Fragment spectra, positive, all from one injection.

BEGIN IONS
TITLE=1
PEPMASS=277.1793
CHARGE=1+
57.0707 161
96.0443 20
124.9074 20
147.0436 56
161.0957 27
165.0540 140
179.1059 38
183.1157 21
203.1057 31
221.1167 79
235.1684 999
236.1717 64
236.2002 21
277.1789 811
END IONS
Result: Composition C17H25O3+; not identified further. tR 73.9 min.
Possible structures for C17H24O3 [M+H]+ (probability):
CC(=O)OC=C1C=C(C(C)(C)C)C(=O)C(C(C)(C)C)=C1 0.26
(3,6-ditert-butyl-2-formylphenyl) acetate, CC(=O)Oc1c(C(C)(C)C)ccc(C(C)(C)C)c1C=O 0.03
not listed 0.71
Fragment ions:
57.0707 C4H9+
147.0436 C9H7O2+
165.0540 C9H9O3+
221.1167 C13H17O3+ (C4H8 lost)
235.1684 C15H23O2+ (C2H2O lost)
277.1789 C17H25O3+ (precursor)

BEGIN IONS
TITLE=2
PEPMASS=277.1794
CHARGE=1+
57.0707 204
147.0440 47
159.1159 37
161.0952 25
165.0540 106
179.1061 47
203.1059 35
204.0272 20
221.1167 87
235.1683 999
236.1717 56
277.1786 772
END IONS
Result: Composition C17H25O3+; not identified further. tR 73.9 min.
Possible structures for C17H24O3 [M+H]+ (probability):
CC(=O)OC=C1C=C(C(C)(C)C)C(=O)C(C(C)(C)C)=C1 0.26
(3,6-ditert-butyl-2-formylphenyl) acetate, CC(=O)Oc1c(C(C)(C)C)ccc(C(C)(C)C)c1C=O 0.03
not listed 0.71
Fragment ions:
57.0707 C4H9+
147.0440 C9H7O2+
165.0540 C9H9O3+
179.1061 C11H15O2+ (C6H10O lost)
221.1167 C13H17O3+ (C4H8 lost)
235.1683 C15H23O2+ (C2H2O lost)
277.1786 C17H25O3+ (precursor)

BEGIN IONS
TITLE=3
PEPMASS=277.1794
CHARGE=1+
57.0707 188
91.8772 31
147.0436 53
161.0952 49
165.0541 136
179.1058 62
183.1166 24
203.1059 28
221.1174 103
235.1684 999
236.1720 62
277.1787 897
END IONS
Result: Composition C17H25O3+; not identified further. tR 74.0 min.
Possible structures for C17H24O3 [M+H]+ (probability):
CC(=O)OC=C1C=C(C(C)(C)C)C(=O)C(C(C)(C)C)=C1 0.26
(3,6-ditert-butyl-2-formylphenyl) acetate, CC(=O)Oc1c(C(C)(C)C)ccc(C(C)(C)C)c1C=O 0.03
not listed 0.71
Fragment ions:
57.0707 C4H9+
147.0436 C9H7O2+
161.0952 C11H13O+
165.0541 C9H9O3+
179.1058 C11H15O2+ (C6H10O lost)
221.1174 C13H17O3+ (C4H8 lost)
235.1684 C15H23O2+ (C2H2O lost)
277.1787 C17H25O3+ (precursor)

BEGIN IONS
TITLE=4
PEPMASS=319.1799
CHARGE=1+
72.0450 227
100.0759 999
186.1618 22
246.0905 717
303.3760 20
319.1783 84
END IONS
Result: Ion formula probably C21H23N2O+. tR 74.0 min.
Fragment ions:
72.0450 C3H6NO+
100.0759 C5H10NO+
246.0905 C17H12NO+ (C4H11N lost)
319.1783 C21H23N2O+ (precursor)

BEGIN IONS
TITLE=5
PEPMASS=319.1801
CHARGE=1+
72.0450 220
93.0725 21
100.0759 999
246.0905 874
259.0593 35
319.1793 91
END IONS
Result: Ion formula probably C21H23N2O+. tR 74.0 min.
Fragment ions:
72.0450 C3H6NO+
100.0759 C5H10NO+
246.0905 C17H12NO+ (C4H11N lost)
319.1793 C21H23N2O+ (precursor)

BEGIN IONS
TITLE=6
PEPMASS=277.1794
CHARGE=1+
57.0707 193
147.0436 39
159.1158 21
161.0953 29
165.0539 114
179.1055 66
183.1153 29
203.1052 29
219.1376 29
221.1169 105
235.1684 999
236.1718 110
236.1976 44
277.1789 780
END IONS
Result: Composition C17H25O3+; not identified further. tR 74.0 min.
Possible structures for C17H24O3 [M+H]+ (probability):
CC(=O)OC=C1C=C(C(C)(C)C)C(=O)C(C(C)(C)C)=C1 0.26
(3,6-ditert-butyl-2-formylphenyl) acetate, CC(=O)Oc1c(C(C)(C)C)ccc(C(C)(C)C)c1C=O 0.03
not listed 0.71
Fragment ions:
57.0707 C4H9+
165.0539 C9H9O3+
179.1055 C11H15O2+ (C6H10O lost)
221.1169 C13H17O3+ (C4H8 lost)
235.1684 C15H23O2+ (C2H2O lost)
277.1789 C17H25O3+ (precursor)

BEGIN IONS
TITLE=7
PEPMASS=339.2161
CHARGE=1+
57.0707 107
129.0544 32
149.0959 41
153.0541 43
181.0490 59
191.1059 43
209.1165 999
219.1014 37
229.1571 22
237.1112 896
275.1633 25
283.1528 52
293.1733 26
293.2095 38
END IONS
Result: Ion C19H31O5+, likely [M+H]+ of C19H30O5; structure open. Likely class: Carboxylic acids and derivatives. tR 74.0 min.
Fragment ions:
57.0707 C4H9+
149.0959 C10H13O+
153.0541 C8H9O3+
181.0490 C9H9O4+
191.1059 C12H15O2+
209.1165 C12H17O3+
237.1112 C13H17O4+
283.1528 C15H23O5+ (C4H8 lost)

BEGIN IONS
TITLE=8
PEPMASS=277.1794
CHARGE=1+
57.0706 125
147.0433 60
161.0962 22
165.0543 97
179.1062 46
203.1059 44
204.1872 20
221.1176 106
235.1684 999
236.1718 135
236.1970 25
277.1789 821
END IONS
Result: Composition C17H25O3+; not identified further. tR 74.0 min.
Possible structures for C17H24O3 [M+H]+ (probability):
CC(=O)OC=C1C=C(C(C)(C)C)C(=O)C(C(C)(C)C)=C1 0.26
(3,6-ditert-butyl-2-formylphenyl) acetate, CC(=O)Oc1c(C(C)(C)C)ccc(C(C)(C)C)c1C=O 0.03
not listed 0.71
Fragment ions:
57.0706 C4H9+
147.0433 C9H7O2+
165.0543 C9H9O3+
179.1062 C11H15O2+ (C6H10O lost)
203.1059 C13H15O2+ (C4H10O lost)
221.1176 C13H17O3+ (C4H8 lost)
235.1684 C15H23O2+ (C2H2O lost)
277.1789 C17H25O3+ (precursor)

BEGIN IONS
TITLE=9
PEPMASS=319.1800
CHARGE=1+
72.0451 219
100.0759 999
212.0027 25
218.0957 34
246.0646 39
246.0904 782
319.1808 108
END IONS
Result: Ion formula probably C21H23N2O+. tR 74.0 min.
Fragment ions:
72.0451 C3H6NO+
100.0759 C5H10NO+
246.0904 C17H12NO+ (C4H11N lost)
319.1808 C21H23N2O+ (precursor)

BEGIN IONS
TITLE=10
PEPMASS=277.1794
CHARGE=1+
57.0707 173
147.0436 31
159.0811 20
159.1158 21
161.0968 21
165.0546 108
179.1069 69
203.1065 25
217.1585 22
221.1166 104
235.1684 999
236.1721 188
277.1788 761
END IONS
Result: Composition C17H25O3+; not identified further. tR 74.1 min.
Possible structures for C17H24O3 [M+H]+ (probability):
CC(=O)OC=C1C=C(C(C)(C)C)C(=O)C(C(C)(C)C)=C1 0.26
(3,6-ditert-butyl-2-formylphenyl) acetate, CC(=O)Oc1c(C(C)(C)C)ccc(C(C)(C)C)c1C=O 0.03
not listed 0.71
Fragment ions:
57.0707 C4H9+
165.0546 C9H9O3+
179.1069 C11H15O2+ (C6H10O lost)
221.1166 C13H17O3+ (C4H8 lost)
235.1684 C15H23O2+ (C2H2O lost)
277.1788 C17H25O3+ (precursor)

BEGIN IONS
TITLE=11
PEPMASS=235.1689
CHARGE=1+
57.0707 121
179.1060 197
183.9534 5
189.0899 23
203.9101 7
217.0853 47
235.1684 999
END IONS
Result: Ion C15H23O2+, likely [M+H]+ of C15H22O2; structure open. tR 74.1 min.
Possible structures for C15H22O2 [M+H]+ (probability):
3,5-Ditert-butyl-4-hydroxybenzaldehyde, CC(C)(C)c1cc(C=O)cc(C(C)(C)C)c1O 0.18
3,5-Di-tert-butylsalicylaldehyde, CC(C)(C)c1cc(C=O)c(O)c(C(C)(C)C)c1 0.18
3,5-Di-tert-butylbenzoic acid, CC(C)(C)c1cc(C(=O)O)cc(C(C)(C)C)c1 0.04
not listed 0.60
Fragment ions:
57.0707 C4H9+
179.1060 C11H15O2+ (C4H8 lost)
235.1684 C15H23O2+ (precursor)

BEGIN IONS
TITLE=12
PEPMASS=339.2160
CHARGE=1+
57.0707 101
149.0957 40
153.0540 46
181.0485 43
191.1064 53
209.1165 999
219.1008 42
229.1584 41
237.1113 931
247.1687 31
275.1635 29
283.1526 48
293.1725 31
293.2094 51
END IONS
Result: Ion C19H31O5+, likely [M+H]+ of C19H30O5; structure open. Likely class: Carboxylic acids and derivatives. tR 74.1 min.
Fragment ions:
57.0707 C4H9+
149.0957 C10H13O+
153.0540 C8H9O3+
181.0485 C9H9O4+
191.1064 C12H15O2+
209.1165 C12H17O3+
229.1584 C16H21O+
237.1113 C13H17O4+
283.1526 C15H23O5+ (C4H8 lost)
293.2094 C18H29O3+ (CH2O2 lost)

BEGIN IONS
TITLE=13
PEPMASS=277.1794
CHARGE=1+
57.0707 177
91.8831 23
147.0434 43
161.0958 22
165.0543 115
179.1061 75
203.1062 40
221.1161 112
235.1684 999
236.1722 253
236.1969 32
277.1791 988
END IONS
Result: Composition C17H25O3+; not identified further. tR 74.1 min.
Possible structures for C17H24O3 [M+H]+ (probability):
CC(=O)OC=C1C=C(C(C)(C)C)C(=O)C(C(C)(C)C)=C1 0.26
(3,6-ditert-butyl-2-formylphenyl) acetate, CC(=O)Oc1c(C(C)(C)C)ccc(C(C)(C)C)c1C=O 0.03
not listed 0.71
Fragment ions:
57.0707 C4H9+
147.0434 C9H7O2+
165.0543 C9H9O3+
179.1061 C11H15O2+ (C6H10O lost)
221.1161 C13H17O3+ (C4H8 lost)
235.1684 C15H23O2+ (C2H2O lost)
277.1791 C17H25O3+ (precursor)

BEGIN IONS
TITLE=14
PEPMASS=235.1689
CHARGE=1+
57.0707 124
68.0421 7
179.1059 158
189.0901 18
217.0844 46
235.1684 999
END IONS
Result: Ion C15H23O2+, likely [M+H]+ of C15H22O2; structure open. tR 74.1 min.
Possible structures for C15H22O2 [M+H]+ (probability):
3,5-Ditert-butyl-4-hydroxybenzaldehyde, CC(C)(C)c1cc(C=O)cc(C(C)(C)C)c1O 0.18
3,5-Di-tert-butylsalicylaldehyde, CC(C)(C)c1cc(C=O)c(O)c(C(C)(C)C)c1 0.06
1-(4-butoxyphenyl)pentan-1-one, CCCCOc1ccc(C(=O)CCCC)cc1 0.05
not listed 0.71
Fragment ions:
57.0707 C4H9+
179.1059 C11H15O2+ (C4H8 lost)
235.1684 C15H23O2+ (precursor)

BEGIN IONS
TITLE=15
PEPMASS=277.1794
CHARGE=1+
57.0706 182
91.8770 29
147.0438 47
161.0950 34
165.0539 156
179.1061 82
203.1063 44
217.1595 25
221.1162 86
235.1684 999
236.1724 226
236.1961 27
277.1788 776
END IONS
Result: Composition C17H25O3+; not identified further. tR 74.1 min.
Possible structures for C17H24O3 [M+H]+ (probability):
CC(=O)OC=C1C=C(C(C)(C)C)C(=O)C(C(C)(C)C)=C1 0.26
(3,6-ditert-butyl-2-formylphenyl) acetate, CC(=O)Oc1c(C(C)(C)C)ccc(C(C)(C)C)c1C=O 0.03
not listed 0.71
Fragment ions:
57.0706 C4H9+
147.0438 C9H7O2+
165.0539 C9H9O3+
179.1061 C11H15O2+ (C6H10O lost)
203.1063 C13H15O2+ (C4H10O lost)
221.1162 C13H17O3+ (C4H8 lost)
235.1684 C15H23O2+ (C2H2O lost)
277.1788 C17H25O3+ (precursor)

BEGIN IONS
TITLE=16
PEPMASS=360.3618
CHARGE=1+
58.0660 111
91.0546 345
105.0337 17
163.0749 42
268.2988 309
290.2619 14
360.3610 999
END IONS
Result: Cetalkonium, CCCCCCCCCCCCCCCC[N+](C)(C)Cc1ccccc1 or a close isomer (C25H46N, [M]+). Likely class: Benzene and substituted derivatives. tR 74.1 min.
Possible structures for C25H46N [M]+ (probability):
Cetalkonium, CCCCCCCCCCCCCCCC[N+](C)(C)Cc1ccccc1 0.96
not listed 0.04
Fragment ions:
58.0660 C3H8N+
91.0546 C7H7+
268.2988 C18H38N+ (C7H8 lost)
360.3610 C25H46N+ (precursor)

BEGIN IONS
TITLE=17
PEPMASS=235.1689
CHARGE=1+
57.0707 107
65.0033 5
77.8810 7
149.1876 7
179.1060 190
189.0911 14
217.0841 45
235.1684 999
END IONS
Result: Ion C15H23O2+, likely [M+H]+ of C15H22O2; structure open. tR 74.1 min.
Possible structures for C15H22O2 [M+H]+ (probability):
3,5-Ditert-butyl-4-hydroxybenzaldehyde, CC(C)(C)c1cc(C=O)cc(C(C)(C)C)c1O 0.18
3,5-Di-tert-butylsalicylaldehyde, CC(C)(C)c1cc(C=O)c(O)c(C(C)(C)C)c1 0.18
3,5-Di-tert-butylbenzoic acid, CC(C)(C)c1cc(C(=O)O)cc(C(C)(C)C)c1 0.04
not listed 0.60
Fragment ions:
57.0707 C4H9+
179.1060 C11H15O2+ (C4H8 lost)
235.1684 C15H23O2+ (precursor)

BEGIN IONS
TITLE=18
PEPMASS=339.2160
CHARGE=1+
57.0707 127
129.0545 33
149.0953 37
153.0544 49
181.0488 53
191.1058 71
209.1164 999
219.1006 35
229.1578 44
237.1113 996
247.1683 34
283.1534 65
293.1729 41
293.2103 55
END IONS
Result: Ion C19H31O5+, likely [M+H]+ of C19H30O5; structure open. Likely class: Carboxylic acids and derivatives. tR 74.1 min.
Fragment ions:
57.0707 C4H9+
153.0544 C8H9O3+
181.0488 C9H9O4+
191.1058 C12H15O2+
209.1164 C12H17O3+
229.1578 C16H21O+
237.1113 C13H17O4+
283.1534 C15H23O5+ (C4H8 lost)
293.1729 C17H25O4+ (C2H6O lost)
293.2103 C18H29O3+ (CH2O2 lost)

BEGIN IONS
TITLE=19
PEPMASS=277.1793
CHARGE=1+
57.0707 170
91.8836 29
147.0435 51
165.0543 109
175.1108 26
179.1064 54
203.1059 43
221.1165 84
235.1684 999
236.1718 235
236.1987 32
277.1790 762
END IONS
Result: Composition C17H25O3+; not identified further. tR 74.1 min.
Possible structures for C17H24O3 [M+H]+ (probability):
CC(=O)OC=C1C=C(C(C)(C)C)C(=O)C(C(C)(C)C)=C1 0.26
(3,6-ditert-butyl-2-formylphenyl) acetate, CC(=O)Oc1c(C(C)(C)C)ccc(C(C)(C)C)c1C=O 0.03
not listed 0.71
Fragment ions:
57.0707 C4H9+
147.0435 C9H7O2+
165.0543 C9H9O3+
179.1064 C11H15O2+ (C6H10O lost)
203.1059 C13H15O2+ (C4H10O lost)
221.1165 C13H17O3+ (C4H8 lost)
235.1684 C15H23O2+ (C2H2O lost)
277.1790 C17H25O3+ (precursor)

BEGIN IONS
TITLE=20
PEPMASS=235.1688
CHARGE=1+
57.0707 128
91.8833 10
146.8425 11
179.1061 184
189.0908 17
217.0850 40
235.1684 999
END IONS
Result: Ion C15H23O2+, likely [M+H]+ of C15H22O2; structure open. tR 74.1 min.
Possible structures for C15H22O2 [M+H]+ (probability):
3,5-Ditert-butyl-4-hydroxybenzaldehyde, CC(C)(C)c1cc(C=O)cc(C(C)(C)C)c1O 0.18
3,5-Di-tert-butylsalicylaldehyde, CC(C)(C)c1cc(C=O)c(O)c(C(C)(C)C)c1 0.18
3,5-Di-tert-butylbenzoic acid, CC(C)(C)c1cc(C(=O)O)cc(C(C)(C)C)c1 0.04
not listed 0.60
Fragment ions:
57.0707 C4H9+
179.1061 C11H15O2+ (C4H8 lost)
235.1684 C15H23O2+ (precursor)

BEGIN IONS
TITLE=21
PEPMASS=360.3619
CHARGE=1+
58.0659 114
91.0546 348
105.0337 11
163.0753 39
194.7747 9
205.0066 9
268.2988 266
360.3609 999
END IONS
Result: Cetalkonium, CCCCCCCCCCCCCCCC[N+](C)(C)Cc1ccccc1 or a close isomer (C25H46N, [M]+). Likely class: Benzene and substituted derivatives. tR 74.1 min.
Possible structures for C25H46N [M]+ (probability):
Cetalkonium, CCCCCCCCCCCCCCCC[N+](C)(C)Cc1ccccc1 0.97
not listed 0.03
Fragment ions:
58.0659 C3H8N+
91.0546 C7H7+
268.2988 C18H38N+ (C7H8 lost)
360.3609 C25H46N+ (precursor)

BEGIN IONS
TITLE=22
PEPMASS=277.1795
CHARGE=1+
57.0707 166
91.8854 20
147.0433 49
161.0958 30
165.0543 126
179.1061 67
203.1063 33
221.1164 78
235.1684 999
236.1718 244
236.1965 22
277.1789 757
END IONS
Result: Composition C17H25O3+; not identified further. tR 74.1 min.
Possible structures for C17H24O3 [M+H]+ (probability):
CC(=O)OC=C1C=C(C(C)(C)C)C(=O)C(C(C)(C)C)=C1 0.26
(3,6-ditert-butyl-2-formylphenyl) acetate, CC(=O)Oc1c(C(C)(C)C)ccc(C(C)(C)C)c1C=O 0.03
not listed 0.71
Fragment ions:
57.0707 C4H9+
147.0433 C9H7O2+
165.0543 C9H9O3+
179.1061 C11H15O2+ (C6H10O lost)
221.1164 C13H17O3+ (C4H8 lost)
235.1684 C15H23O2+ (C2H2O lost)
277.1789 C17H25O3+ (precursor)

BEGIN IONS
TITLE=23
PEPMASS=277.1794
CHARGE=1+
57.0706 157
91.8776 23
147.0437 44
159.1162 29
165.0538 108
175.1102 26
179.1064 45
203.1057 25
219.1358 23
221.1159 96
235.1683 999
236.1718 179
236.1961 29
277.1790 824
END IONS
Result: Composition C17H25O3+; not identified further. tR 74.2 min.
Possible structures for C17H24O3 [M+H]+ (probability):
CC(=O)OC=C1C=C(C(C)(C)C)C(=O)C(C(C)(C)C)=C1 0.26
(3,6-ditert-butyl-2-formylphenyl) acetate, CC(=O)Oc1c(C(C)(C)C)ccc(C(C)(C)C)c1C=O 0.03
not listed 0.71
Fragment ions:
57.0706 C4H9+
147.0437 C9H7O2+
165.0538 C9H9O3+
179.1064 C11H15O2+ (C6H10O lost)
221.1159 C13H17O3+ (C4H8 lost)
235.1683 C15H23O2+ (C2H2O lost)
277.1790 C17H25O3+ (precursor)

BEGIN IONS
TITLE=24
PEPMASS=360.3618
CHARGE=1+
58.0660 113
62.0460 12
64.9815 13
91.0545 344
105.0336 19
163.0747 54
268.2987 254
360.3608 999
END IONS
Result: Cetalkonium, CCCCCCCCCCCCCCCC[N+](C)(C)Cc1ccccc1 or a close isomer (C25H46N, [M]+). Likely class: Benzene and substituted derivatives. tR 74.2 min.
Possible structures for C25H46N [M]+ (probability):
Cetalkonium, CCCCCCCCCCCCCCCC[N+](C)(C)Cc1ccccc1 0.99
not listed 0.01
Fragment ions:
58.0660 C3H8N+
91.0545 C7H7+
268.2987 C18H38N+ (C7H8 lost)
360.3608 C25H46N+ (precursor)

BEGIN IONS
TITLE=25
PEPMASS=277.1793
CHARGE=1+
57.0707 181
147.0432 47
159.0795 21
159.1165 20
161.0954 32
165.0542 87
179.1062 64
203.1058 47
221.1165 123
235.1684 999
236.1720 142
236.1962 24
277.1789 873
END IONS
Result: Composition C17H25O3+; not identified further. tR 74.2 min.
Possible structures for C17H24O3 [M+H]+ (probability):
CC(=O)OC=C1C=C(C(C)(C)C)C(=O)C(C(C)(C)C)=C1 0.26
(3,6-ditert-butyl-2-formylphenyl) acetate, CC(=O)Oc1c(C(C)(C)C)ccc(C(C)(C)C)c1C=O 0.03
not listed 0.71
Fragment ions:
57.0707 C4H9+
147.0432 C9H7O2+
165.0542 C9H9O3+
179.1062 C11H15O2+ (C6H10O lost)
203.1058 C13H15O2+ (C4H10O lost)
221.1165 C13H17O3+ (C4H8 lost)
235.1684 C15H23O2+ (C2H2O lost)
277.1789 C17H25O3+ (precursor)

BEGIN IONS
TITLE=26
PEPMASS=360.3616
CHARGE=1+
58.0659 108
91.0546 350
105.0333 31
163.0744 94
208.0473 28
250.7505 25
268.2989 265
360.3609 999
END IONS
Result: Cetalkonium, CCCCCCCCCCCCCCCC[N+](C)(C)Cc1ccccc1 or a close isomer (C25H46N, [M]+). Likely class: Benzene and substituted derivatives. tR 74.2 min.
Possible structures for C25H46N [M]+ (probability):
Cetalkonium, CCCCCCCCCCCCCCCC[N+](C)(C)Cc1ccccc1 0.99
not listed 0.01
Fragment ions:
58.0659 C3H8N+
91.0546 C7H7+
268.2989 C18H38N+ (C7H8 lost)
360.3609 C25H46N+ (precursor)

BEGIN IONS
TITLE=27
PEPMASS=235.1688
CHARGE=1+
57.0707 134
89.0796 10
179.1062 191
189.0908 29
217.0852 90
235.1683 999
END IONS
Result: Ion C15H23O2+, likely [M+H]+ of C15H22O2; structure open. tR 74.2 min.
Possible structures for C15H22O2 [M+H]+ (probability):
3,5-Ditert-butyl-4-hydroxybenzaldehyde, CC(C)(C)c1cc(C=O)cc(C(C)(C)C)c1O 0.18
3,5-Di-tert-butylsalicylaldehyde, CC(C)(C)c1cc(C=O)c(O)c(C(C)(C)C)c1 0.06
not listed 0.76
Fragment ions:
57.0707 C4H9+
179.1062 C11H15O2+ (C4H8 lost)
235.1683 C15H23O2+ (precursor)

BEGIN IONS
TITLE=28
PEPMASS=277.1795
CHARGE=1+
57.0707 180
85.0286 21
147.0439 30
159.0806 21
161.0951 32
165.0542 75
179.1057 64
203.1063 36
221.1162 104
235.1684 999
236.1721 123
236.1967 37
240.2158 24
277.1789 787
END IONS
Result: Composition C17H25O3+; not identified further. tR 74.2 min.
Possible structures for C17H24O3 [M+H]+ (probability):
CC(=O)OC=C1C=C(C(C)(C)C)C(=O)C(C(C)(C)C)=C1 0.26
(3,6-ditert-butyl-2-formylphenyl) acetate, CC(=O)Oc1c(C(C)(C)C)ccc(C(C)(C)C)c1C=O 0.03
not listed 0.71
Fragment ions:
57.0707 C4H9+
165.0542 C9H9O3+
179.1057 C11H15O2+ (C6H10O lost)
221.1162 C13H17O3+ (C4H8 lost)
235.1684 C15H23O2+ (C2H2O lost)
277.1789 C17H25O3+ (precursor)

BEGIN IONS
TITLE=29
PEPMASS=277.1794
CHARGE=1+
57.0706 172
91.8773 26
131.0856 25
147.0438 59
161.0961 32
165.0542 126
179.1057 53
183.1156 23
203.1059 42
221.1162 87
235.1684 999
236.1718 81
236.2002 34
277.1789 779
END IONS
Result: Composition C17H25O3+; not identified further. tR 74.2 min.
Possible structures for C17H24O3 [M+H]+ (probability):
CC(=O)OC=C1C=C(C(C)(C)C)C(=O)C(C(C)(C)C)=C1 0.26
(3,6-ditert-butyl-2-formylphenyl) acetate, CC(=O)Oc1c(C(C)(C)C)ccc(C(C)(C)C)c1C=O 0.03
not listed 0.71
Fragment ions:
57.0706 C4H9+
147.0438 C9H7O2+
165.0542 C9H9O3+
179.1057 C11H15O2+ (C6H10O lost)
203.1059 C13H15O2+ (C4H10O lost)
221.1162 C13H17O3+ (C4H8 lost)
235.1684 C15H23O2+ (C2H2O lost)
277.1789 C17H25O3+ (precursor)

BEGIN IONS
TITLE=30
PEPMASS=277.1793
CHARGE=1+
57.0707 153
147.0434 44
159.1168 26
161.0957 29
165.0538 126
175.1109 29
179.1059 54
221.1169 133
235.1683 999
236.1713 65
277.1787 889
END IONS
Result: Composition C17H25O3+; not identified further. tR 74.2 min.
Possible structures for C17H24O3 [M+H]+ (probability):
CC(=O)OC=C1C=C(C(C)(C)C)C(=O)C(C(C)(C)C)=C1 0.26
(3,6-ditert-butyl-2-formylphenyl) acetate, CC(=O)Oc1c(C(C)(C)C)ccc(C(C)(C)C)c1C=O 0.03
not listed 0.71
Fragment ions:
57.0707 C4H9+
147.0434 C9H7O2+
165.0538 C9H9O3+
179.1059 C11H15O2+ (C6H10O lost)
221.1169 C13H17O3+ (C4H8 lost)
235.1683 C15H23O2+ (C2H2O lost)
277.1787 C17H25O3+ (precursor)

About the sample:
Sample origin: Streptomyces coelicolor
MS platform: Diones UltiMate 3000
Preparation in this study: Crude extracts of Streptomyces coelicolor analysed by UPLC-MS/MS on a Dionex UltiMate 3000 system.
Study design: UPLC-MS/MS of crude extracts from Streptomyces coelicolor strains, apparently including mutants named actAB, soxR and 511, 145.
Dataset: Streptomyces data August 2019
